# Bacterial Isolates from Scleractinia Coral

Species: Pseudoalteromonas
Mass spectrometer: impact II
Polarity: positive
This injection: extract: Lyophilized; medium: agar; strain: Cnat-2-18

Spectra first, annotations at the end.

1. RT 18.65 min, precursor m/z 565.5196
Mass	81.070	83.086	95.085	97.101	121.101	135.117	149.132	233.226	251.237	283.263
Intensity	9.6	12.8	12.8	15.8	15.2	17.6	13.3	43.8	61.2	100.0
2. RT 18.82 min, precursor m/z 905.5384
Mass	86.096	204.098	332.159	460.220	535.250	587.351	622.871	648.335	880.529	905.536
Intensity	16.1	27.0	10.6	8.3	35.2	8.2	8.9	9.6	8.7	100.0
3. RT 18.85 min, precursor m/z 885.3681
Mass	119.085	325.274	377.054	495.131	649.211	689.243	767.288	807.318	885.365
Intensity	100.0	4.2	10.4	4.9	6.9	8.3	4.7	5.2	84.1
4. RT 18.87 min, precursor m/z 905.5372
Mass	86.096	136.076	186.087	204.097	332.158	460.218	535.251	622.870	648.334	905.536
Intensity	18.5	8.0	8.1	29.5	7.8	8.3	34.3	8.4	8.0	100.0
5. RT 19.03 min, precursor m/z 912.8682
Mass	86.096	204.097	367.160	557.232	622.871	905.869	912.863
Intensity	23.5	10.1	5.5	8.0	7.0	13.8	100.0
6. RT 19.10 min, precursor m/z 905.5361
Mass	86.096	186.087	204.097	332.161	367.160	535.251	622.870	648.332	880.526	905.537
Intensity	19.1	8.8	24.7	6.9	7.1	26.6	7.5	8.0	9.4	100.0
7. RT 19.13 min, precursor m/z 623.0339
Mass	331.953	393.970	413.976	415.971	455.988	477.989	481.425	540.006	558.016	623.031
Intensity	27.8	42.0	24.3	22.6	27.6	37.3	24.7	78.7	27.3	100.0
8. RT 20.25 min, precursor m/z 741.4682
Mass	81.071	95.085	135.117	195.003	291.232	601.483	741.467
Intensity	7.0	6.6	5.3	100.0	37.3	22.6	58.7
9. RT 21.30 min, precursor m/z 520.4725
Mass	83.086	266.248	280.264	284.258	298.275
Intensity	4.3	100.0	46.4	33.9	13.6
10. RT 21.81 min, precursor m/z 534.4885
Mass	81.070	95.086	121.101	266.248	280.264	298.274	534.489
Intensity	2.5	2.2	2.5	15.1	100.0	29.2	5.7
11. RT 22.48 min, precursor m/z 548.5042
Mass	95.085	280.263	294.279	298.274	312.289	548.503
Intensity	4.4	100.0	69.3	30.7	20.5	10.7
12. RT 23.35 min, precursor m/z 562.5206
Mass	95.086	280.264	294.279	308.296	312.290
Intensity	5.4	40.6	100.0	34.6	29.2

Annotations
1 (565.5196): Ion formula C36H69O4+; adduct and structure open.
Peak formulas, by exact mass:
- 283.263 C18H35O2+
- 251.237 C17H31O+
- 233.226 C17H29+
- 149.132 C11H17+
- 135.117 C10H15+
- 121.101 C9H13+
- 97.101 C7H13+
- 95.085 C7H11+
- 83.086 C6H11+
- 81.070 C6H9+
2 (905.5384): No annotation.
3 (885.3681): Unknown.
4 (905.5372): No annotation.
5 (912.8682): Not annotated.
6 (905.5361): No annotation.
7 (623.0339): No confident match or formula.
8 (741.4682): C38H71NaO10P+; most likely C38H71O10P as [M+Na]+. No structure assigned.
Peak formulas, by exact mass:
- 741.467 C38H71NaO10P+ precursor
- 601.483 C36H66NaO5+
- 291.232 C19H31O2+
- 195.003 C3H9NaO6P+
- 135.117 C10H15+
- 95.085 C7H11+
- 81.071 C6H9+
9 (520.4725): Ion formula probably C33H62NO3+. Confidence 0.84.
Peak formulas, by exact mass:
- 298.275 C18H36NO2+
- 284.258 C17H34NO2+
- 280.264 C18H34NO+
- 266.248 C17H32NO+
- 83.086 C6H11+
10 (534.4885): C34H64NO3+; most likely C34H63NO3 as [M+H]+. No structure assigned.
Peak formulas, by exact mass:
- 534.489 C34H64NO3+ precursor
- 298.274 C18H36NO2+
- 280.264 C18H34NO+
- 266.248 C17H32NO+
11 (548.5042): Ion formula C35H66NO3+; adduct and structure open.
Peak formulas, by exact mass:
- 548.503 C35H66NO3+ precursor
- 312.289 C19H38NO2+
- 298.274 C18H36NO2+
- 294.279 C19H36NO+
- 280.263 C18H34NO+
- 95.085 C7H11+
12 (562.5206): Ion formula probably C36H68NO3+.
Peak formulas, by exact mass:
- 312.290 C19H38NO2+
- 308.296 C20H38NO+
- 294.279 C19H36NO+
- 280.264 C18H34NO+
- 95.086 C7H11+
